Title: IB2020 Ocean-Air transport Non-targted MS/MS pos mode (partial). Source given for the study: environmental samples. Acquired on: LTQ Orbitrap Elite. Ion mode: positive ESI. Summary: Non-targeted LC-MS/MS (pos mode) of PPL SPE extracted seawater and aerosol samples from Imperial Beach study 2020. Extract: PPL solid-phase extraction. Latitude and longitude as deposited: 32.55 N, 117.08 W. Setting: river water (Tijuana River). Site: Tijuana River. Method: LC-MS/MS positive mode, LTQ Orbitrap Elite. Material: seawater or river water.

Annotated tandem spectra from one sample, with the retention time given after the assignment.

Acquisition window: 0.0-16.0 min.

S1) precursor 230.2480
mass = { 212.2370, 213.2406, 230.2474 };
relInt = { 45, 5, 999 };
Ion C14H32NO+, likely [M+H]+ of C14H31NO; structure open. Retention 376 s.
Assigned peaks: 230.2474 = C14H32NO+ (precursor); 212.2370 = C14H30N+

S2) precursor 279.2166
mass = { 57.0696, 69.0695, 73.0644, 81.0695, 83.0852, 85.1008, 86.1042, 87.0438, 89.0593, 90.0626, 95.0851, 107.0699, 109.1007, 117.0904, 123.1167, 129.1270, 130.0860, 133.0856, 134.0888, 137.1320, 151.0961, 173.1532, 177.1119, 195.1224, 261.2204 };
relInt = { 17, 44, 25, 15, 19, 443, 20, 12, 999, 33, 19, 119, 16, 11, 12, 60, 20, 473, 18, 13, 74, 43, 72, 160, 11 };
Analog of Tetraethyleneglycol monobutyl ether (CCCCOCCOCCOCCOCCO); mass difference +28.0313, +C2H4. Formula C14H30O5, [M+H]+. The scaffold is a hypothesis. Retention 418 s.
Assigned peaks: 195.1224 = C8H19O5+; 177.1119 = C8H17O4+; 173.1532 = C10H21O2+; 151.0961 = C6H15O4+; 133.0856 = C6H13O3+; 129.1270 = C8H17O+; 117.0904 = C6H13O2+; 107.0699 = C4H11O3+; 89.0593 = C4H9O2+; 87.0438 = C4H7O2+; 85.1008 = C6H13+; 83.0852 = C6H11+; 73.0644 = C4H9O+; 57.0696 = C4H9+

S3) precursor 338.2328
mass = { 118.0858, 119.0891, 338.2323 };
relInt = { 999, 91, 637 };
Ion C19H32NO4+, likely [M+H]+ of C19H31NO4; structure open. Likely class: Prenol lipids. Retention 402 s.
Chance of each structure for C19H31NO4 [M+H]+: 14% C=C1CCCC2(C)CC3OC(=O)C(CNC(C)(CO)CO)C3CC12; 13% C=C1CCCC2(C)CC3OC(=O)C(CN(CCO)CCO)C3CC12 (in silico); 73% not listed
Assigned peaks: 338.2323 = C19H32NO4+ (precursor); 118.0858 = C5H12NO2+

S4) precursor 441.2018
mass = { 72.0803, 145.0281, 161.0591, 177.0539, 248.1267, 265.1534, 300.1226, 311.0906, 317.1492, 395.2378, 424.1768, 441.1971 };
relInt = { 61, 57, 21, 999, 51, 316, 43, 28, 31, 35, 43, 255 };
Ion C24H29N2O6+, likely [M+H]+ of C24H28N2O6; structure open. Likely class: Cinnamic acids and derivatives. Retention 317 s.
Chance of each structure for C24H28N2O6 [M+H]+: 30% Diferuloyl putrescine, COc1cc(C=CC(=O)NCCCCNC(=O)C=Cc2ccc(O)c(OC)c2)ccc1O; 10% COc1cc(C=CC(=O)N(CCCCN)C(=O)C=Cc2ccc(O)c(OC)c2)ccc1O; 3% COc1cc(C=CC(=O)NCCCCCNC(=O)C=Cc2ccc(O)c(O)c2)ccc1O (in silico); 57% not listed
Assigned peaks: 441.1971 = C24H29N2O6+ (precursor); 300.1226 = C17H18NO4+; 265.1534 = C14H21N2O3+; 248.1267 = C14H18NO3+; 177.0539 = C10H9O3+; 145.0281 = C9H5O2+; 72.0803 = C4H10N+

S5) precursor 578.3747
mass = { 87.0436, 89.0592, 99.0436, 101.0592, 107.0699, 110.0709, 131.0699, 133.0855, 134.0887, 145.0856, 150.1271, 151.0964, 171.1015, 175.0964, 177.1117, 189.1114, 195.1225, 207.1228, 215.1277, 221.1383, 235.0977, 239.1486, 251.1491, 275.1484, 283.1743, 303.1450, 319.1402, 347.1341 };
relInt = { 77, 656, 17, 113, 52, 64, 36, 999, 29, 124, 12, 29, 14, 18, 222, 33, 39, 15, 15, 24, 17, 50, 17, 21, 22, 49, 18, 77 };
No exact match. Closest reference: undecaethylene glycol, OCCOCCOCCOCCOCCOCCOCCOCCOCCOCCOCCO ([M+NH4]+ 520.3328), shifted by +58.0419 (+C3H6O). Formula C25H52O13, [M+NH4]+. The formula is firmer than the structure. Retention 217 s.
Assigned peaks: 221.1383 = C10H21O5+; 189.1114 = C9H17O4+; 177.1117 = C8H17O4+; 175.0964 = C8H15O4+; 145.0856 = C7H13O3+; 133.0855 = C6H13O3+; 131.0699 = C6H11O3+; 89.0592 = C4H9O2+; 87.0436 = C4H7O2+

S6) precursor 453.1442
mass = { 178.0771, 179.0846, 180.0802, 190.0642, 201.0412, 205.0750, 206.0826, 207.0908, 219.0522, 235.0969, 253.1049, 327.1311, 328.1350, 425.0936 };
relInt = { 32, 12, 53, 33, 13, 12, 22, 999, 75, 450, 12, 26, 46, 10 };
Ion C22H22ClN6O3+, likely [M+H]+ of C22H21ClN6O3; structure open. Retention 336 s.
Chance of each structure for C22H21ClN6O3 [M+H]+: 9% CC(O)CCc1nc(Cl)c(C(=O)O)n1Cc1ccc(-c2ccccc2-c2nn[nH]n2)cc1 (in silico); 3% CCCC(O)c1nc(Cl)c(C(=O)O)n1Cc1ccc(-c2ccccc2-c2nn[nH]n2)cc1 (in silico); 88% not listed
Assigned peaks: 235.0969 = C14H11N4+; 219.0522 = C8H12ClN2O3+; 207.0908 = C14H11N2+; 180.0802 = C13H10N+

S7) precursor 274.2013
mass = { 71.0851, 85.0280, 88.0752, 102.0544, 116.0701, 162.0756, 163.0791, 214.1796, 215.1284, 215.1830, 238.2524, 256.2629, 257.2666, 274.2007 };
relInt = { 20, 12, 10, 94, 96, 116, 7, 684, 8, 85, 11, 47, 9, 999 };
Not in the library, but it fragments like a known compound (CCCCCCCCNC(CC(=O)O)C(=O)O) offset by +28.0313 = +C2H4. Likely C14H27NO4, observed as [M+H]+. Treat the relationship as a lead only. Retention 308 s.
Assigned peaks: 274.2007 = C14H28NO4+ (precursor); 214.1796 = C12H24NO2+; 162.0756 = C6H12NO4+; 116.0701 = C5H10NO2+; 102.0544 = C4H8NO2+; 88.0752 = C4H10NO+; 71.0851 = C5H11+

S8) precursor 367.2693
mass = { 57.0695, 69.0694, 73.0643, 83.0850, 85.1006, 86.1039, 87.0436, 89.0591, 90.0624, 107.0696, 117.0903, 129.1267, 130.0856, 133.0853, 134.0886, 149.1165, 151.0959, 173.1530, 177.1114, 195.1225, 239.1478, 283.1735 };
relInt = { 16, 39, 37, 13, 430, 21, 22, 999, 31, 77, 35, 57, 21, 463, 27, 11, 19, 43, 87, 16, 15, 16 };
Ion C18H39O7+, likely [M+H]+ of C18H38O7; structure open. Likely class: Organooxygen compounds. Retention 432 s.
Chance of each structure for C18H38O7 [M+H]+: 9% CCC(C)CCOCCOCCOCCOCCOCCOCCO; 8% CCCCCCOCCOCCOCCOCCOCCOCCO; 83% not listed
Assigned peaks: 177.1114 = C8H17O4+; 173.1530 = C10H21O2+; 133.0853 = C6H13O3+; 129.1267 = C8H17O+; 107.0696 = C4H11O3+; 89.0591 = C4H9O2+; 85.1006 = C6H13+

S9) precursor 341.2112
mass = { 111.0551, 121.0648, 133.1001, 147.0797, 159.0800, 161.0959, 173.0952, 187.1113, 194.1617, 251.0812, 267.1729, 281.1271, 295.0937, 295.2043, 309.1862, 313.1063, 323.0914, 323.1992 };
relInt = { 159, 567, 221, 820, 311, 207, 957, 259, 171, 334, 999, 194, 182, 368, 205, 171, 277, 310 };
Ion formula C22H29O3+; adduct and structure open. Likely class: Steroids and steroid derivatives. Retention 409 s.
Chance of each structure for C22H30O4 [M+H-H2O]+: 8% Bendigole A, CC(C(=O)O)C1CCC2C3CCC4=CC(=O)C=CC4(C)C3CC(O)C12C; 5% 9alpha-hydroxy-3-oxo-23,24-bisnorchola-1,4-dien-22-oate, CC(C(=O)O)C1CCC2C3CCC4=CC(=O)C=CC4(C)C3(O)CCC12C; 3% CC(C(=O)O)C1CCC2C3CC(O)C4=CC(=O)C=CC4(C)C3CCC12C; 84% not listed
Assigned peaks: 323.1992 = C22H27O2+; 295.2043 = C21H27O+; 267.1729 = C19H23O+; 187.1113 = C13H15O+; 173.0952 = C12H13O+; 161.0959 = C11H13O+; 159.0800 = C11H11O+; 147.0797 = C10H11O+; 133.1001 = C10H13+; 121.0648 = C8H9O+

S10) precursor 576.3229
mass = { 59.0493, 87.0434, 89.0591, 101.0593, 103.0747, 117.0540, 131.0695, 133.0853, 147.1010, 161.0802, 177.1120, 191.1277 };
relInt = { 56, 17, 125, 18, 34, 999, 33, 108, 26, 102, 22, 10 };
Ion C24H50NO14+, likely [M+NH4]+ of C24H46O14; structure open. Likely class: Carboxylic acids and derivatives. Retention 314 s.
Chance of each structure for C24H46O14 [M+NH4]+: 24% O=C(O)CCOCCOCCOCCOCCOCCOCCOCCOCCOCCOCCC(=O)O; 22% COC(=O)COCCOCCOCCOCCOCCOCCOCCOCCOCCOCC(=O)OC; 54% not listed
Assigned peaks: 161.0802 = C7H13O4+; 133.0853 = C6H13O3+; 117.0540 = C5H9O3+; 89.0591 = C4H9O2+; 59.0493 = C3H7O+

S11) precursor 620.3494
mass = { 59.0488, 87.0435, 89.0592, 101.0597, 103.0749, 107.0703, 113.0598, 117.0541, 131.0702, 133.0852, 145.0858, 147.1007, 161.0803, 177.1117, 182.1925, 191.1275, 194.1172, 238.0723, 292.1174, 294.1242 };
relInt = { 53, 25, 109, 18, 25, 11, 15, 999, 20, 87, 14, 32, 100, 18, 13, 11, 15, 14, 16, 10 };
Ion C26H54NO15+, likely [M+NH4]+ of C26H50O15; structure open. Likely class: Carboxylic acids and derivatives. Retention 322 s.
Chance of each structure for C26H50O15 [M+NH4]+: 45% COC(=O)COCCOCCOCCOCCOCCOCCOCCOCCOCCOCCOCC(=O)OC; 24% O=C(O)CCOCCOCCOCCOCCOCCOCCOCCOCCOCCOCCOCCC(=O)O; 31% not listed
Assigned peaks: 161.0803 = C7H13O4+; 133.0852 = C6H13O3+; 117.0541 = C5H9O3+; 89.0592 = C4H9O2+; 59.0488 = C3H7O+

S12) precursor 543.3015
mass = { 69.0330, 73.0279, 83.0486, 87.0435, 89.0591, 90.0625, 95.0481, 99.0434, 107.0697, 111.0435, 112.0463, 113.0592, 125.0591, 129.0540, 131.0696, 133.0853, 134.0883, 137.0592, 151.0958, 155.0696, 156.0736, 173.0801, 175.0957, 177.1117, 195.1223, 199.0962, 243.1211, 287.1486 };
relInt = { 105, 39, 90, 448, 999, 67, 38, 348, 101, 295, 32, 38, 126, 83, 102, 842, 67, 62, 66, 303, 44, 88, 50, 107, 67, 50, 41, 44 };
Ion formula C24H47O13+; adduct and structure open. Retention 227 s.
Assigned peaks: 287.1486 = C14H23O6+; 243.1211 = C12H19O5+; 199.0962 = C10H15O4+; 195.1223 = C8H19O5+; 177.1117 = C8H17O4+; 175.0957 = C8H15O4+; 173.0801 = C8H13O4+; 155.0696 = C8H11O3+; 151.0958 = C6H15O4+; 137.0592 = C8H9O2+; 133.0853 = C6H13O3+; 131.0696 = C6H11O3+; 129.0540 = C6H9O3+; 125.0591 = C7H9O2+; 111.0435 = C6H7O2+; 107.0697 = C4H11O3+; 99.0434 = C5H7O2+; 89.0591 = C4H9O2+; 87.0435 = C4H7O2+; 83.0486 = C5H7O+; 69.0330 = C4H5O+

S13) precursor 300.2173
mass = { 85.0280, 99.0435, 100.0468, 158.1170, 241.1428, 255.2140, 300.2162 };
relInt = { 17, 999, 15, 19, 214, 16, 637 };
Ion formula C16H30NO4+; adduct and structure open. Likely class: Fatty Acyls. Retention 447 s.
Chance of each structure for C16H30NO4 [M]+: 24% [4-carboxy-3-[(E)-oct-2-enoyl]oxybutyl]-trimethylazanium, CCCCCC=CC(=O)OC(CC[N+](C)(C)C)CC(=O)O; 76% not listed
Assigned peaks: 300.2162 = C16H30NO4+ (precursor); 241.1428 = C13H21O4+; 99.0435 = C5H7O2+

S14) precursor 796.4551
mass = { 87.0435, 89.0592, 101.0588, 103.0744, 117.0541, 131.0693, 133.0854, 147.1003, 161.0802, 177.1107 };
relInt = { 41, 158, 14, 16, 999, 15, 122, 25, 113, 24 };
Ion C34H70NO19+, likely [M+NH4]+ of C34H66O19; structure open. Likely class: Carboxylic acids and derivatives. Retention 345 s.
Chance of each structure for C34H66O19 [M+NH4]+: 49% COC(=O)COCCOCCOCCOCCOCCOCCOCCOCCOCCOCCOCCOCCOCCOCCOCC(=O)OC; 13% O=C(O)CCOCCOCCOCCOCCOCCOCCOCCOCCOCCOCCOCCOCCOCCOCCOCCC(=O)O; 38% not listed
Assigned peaks: 161.0802 = C7H13O4+; 133.0854 = C6H13O3+; 117.0541 = C5H9O3+; 89.0592 = C4H9O2+; 87.0435 = C4H7O2+

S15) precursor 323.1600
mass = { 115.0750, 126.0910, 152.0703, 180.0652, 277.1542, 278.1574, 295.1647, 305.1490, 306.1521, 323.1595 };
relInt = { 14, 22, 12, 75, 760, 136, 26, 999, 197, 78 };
Ion C16H23N2O5+, likely [M+H]+ of C16H22N2O5; structure open. Retention 317 s.
Assigned peaks: 323.1595 = C16H23N2O5+ (precursor); 305.1490 = C16H21N2O4+; 277.1542 = C15H21N2O3+; 180.0652 = C9H10NO3+

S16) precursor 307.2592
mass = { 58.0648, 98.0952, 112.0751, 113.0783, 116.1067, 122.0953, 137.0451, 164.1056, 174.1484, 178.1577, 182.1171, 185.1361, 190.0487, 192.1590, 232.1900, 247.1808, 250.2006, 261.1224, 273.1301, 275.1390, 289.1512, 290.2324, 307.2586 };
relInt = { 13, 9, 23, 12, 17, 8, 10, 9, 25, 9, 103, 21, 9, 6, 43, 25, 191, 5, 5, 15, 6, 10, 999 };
Ion C15H35N2O4+, likely [M+H]+ of C15H34N2O4; structure open. Retention 338 s.
Chance of each structure for C15H34N2O4 [M+H]+: 10% CC(N)COCC(C)OCC(C)OCC(C)OCC(C)N; 9% NCCCOCCCOCCCOCCCOCCCN (in silico); 81% not listed
Assigned peaks: 307.2586 = C15H35N2O4+ (precursor); 250.2006 = C12H28NO4+; 232.1900 = C12H26NO3+; 178.1577 = C12H20N+; 174.1484 = C9H20NO2+; 164.1056 = C10H14NO+; 122.0953 = C8H12N+; 116.1067 = C6H14NO+; 112.0751 = C6H10NO+; 98.0952 = C6H12N+; 58.0648 = C3H8N+

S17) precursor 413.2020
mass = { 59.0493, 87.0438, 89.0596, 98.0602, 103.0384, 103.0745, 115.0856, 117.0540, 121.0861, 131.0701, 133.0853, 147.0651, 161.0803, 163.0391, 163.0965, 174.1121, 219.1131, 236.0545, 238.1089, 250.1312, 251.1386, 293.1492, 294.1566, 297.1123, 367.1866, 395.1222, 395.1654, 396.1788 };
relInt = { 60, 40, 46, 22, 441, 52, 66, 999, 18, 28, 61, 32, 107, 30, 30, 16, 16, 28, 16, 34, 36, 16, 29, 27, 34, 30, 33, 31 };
Ion C17H33O11+, likely [M+H]+ of C17H32O11; structure open. Likely class: Carboxylic acids and derivatives. Retention 238 s.
Chance of each structure for C17H32O11 [M+H]+: 50% COC(=O)COCCOCCOCCOCCOCCOCCOCC(=O)O; 50% not listed
Assigned peaks: 161.0803 = C7H13O4+; 133.0853 = C6H13O3+; 117.0540 = C5H9O3+; 103.0745 = C5H11O2+; 103.0384 = C4H7O3+; 89.0596 = C4H9O2+; 87.0438 = C4H7O2+; 59.0493 = C3H7O+

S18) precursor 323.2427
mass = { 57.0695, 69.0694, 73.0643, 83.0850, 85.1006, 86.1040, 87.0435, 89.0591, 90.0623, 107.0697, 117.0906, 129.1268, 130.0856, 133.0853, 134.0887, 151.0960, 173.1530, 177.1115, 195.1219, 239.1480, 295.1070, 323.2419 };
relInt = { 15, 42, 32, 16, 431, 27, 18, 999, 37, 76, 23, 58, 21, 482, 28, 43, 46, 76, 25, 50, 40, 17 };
Ion C16H35O6+, likely [M+H]+ of C16H34O6; structure open. Likely class: Organooxygen compounds. Retention 425 s.
Chance of each structure for C16H34O6 [M+H]+: 49% 2-[2-[2-[2-(2-hexoxyethoxy)ethoxy]ethoxy]ethoxy]ethanol, CCCCCCOCCOCCOCCOCCOCCO; 13% CC(C)CCCOCCOCCOCCOCCOCCO; 10% CCC(C)CCOCCOCCOCCOCCOCCO; 28% not listed
Assigned peaks: 323.2419 = C16H35O6+ (precursor); 239.1480 = C10H23O6+; 177.1115 = C8H17O4+; 173.1530 = C10H21O2+; 151.0960 = C6H15O4+; 133.0853 = C6H13O3+; 129.1268 = C8H17O+; 107.0697 = C4H11O3+; 89.0591 = C4H9O2+; 85.1006 = C6H13+; 69.0694 = C5H9+

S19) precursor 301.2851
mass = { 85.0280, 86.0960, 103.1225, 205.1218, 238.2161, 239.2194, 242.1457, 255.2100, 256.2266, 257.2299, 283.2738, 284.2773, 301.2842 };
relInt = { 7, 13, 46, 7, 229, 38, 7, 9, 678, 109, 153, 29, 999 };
Ion C17H37N2O2+, likely [M+H]+ of C17H36N2O2; structure open. Retention 433 s.
Assigned peaks: 301.2842 = C17H37N2O2+ (precursor); 283.2738 = C17H35N2O+; 256.2266 = C15H30NO2+; 238.2161 = C15H28NO+; 103.1225 = C5H15N2+

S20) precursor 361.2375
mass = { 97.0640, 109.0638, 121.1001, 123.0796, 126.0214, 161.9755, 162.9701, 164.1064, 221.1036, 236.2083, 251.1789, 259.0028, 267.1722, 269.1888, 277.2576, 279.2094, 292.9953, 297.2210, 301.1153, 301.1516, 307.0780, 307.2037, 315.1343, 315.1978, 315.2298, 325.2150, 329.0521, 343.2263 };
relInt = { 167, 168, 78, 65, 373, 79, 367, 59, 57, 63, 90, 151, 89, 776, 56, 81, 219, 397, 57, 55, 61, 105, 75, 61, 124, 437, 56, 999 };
Ion C22H33O4+, likely [M+H]+ of C22H32O4; structure open. Likely class: Steroids and steroid derivatives. Retention 429 s.
Chance of each structure for C22H32O4 [M+H]+: 10% 9alpha-hydroxy-3-oxo-23,24-bisnorchol-4-en-22-oate, CC(C(=O)O)C1CCC2C3CCC4=CC(=O)CCC4(C)C3(O)CCC12C; 3% CC(C(=O)O)C1CC2=CC(=O)CCC2(C)C2CCC3(C)C(O)CCC3C12; 87% not listed
Assigned peaks: 343.2263 = C22H31O3+; 325.2150 = C22H29O2+; 315.2298 = C21H31O2+; 307.2037 = C22H27O+; 279.2094 = C21H27+; 269.1888 = C19H25O+; 267.1722 = C19H23O+; 251.1789 = C19H23+; 123.0796 = C8H11O+; 121.1001 = C9H13+; 109.0638 = C7H9O+; 97.0640 = C6H9O+

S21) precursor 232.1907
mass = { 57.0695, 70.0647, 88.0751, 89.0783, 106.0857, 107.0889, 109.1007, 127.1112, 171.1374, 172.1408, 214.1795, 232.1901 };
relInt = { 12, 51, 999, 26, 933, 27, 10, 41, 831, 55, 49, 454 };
Ion formula C12H26NO3+; adduct and structure open. Likely class: Fatty Acyls. Retention 340 s.
Assigned peaks: 232.1901 = C12H26NO3+ (precursor); 214.1795 = C12H24NO2+; 171.1374 = C10H19O2+; 127.1112 = C8H15O+; 106.0857 = C4H12NO2+; 88.0751 = C4H10NO+; 70.0647 = C4H8N+
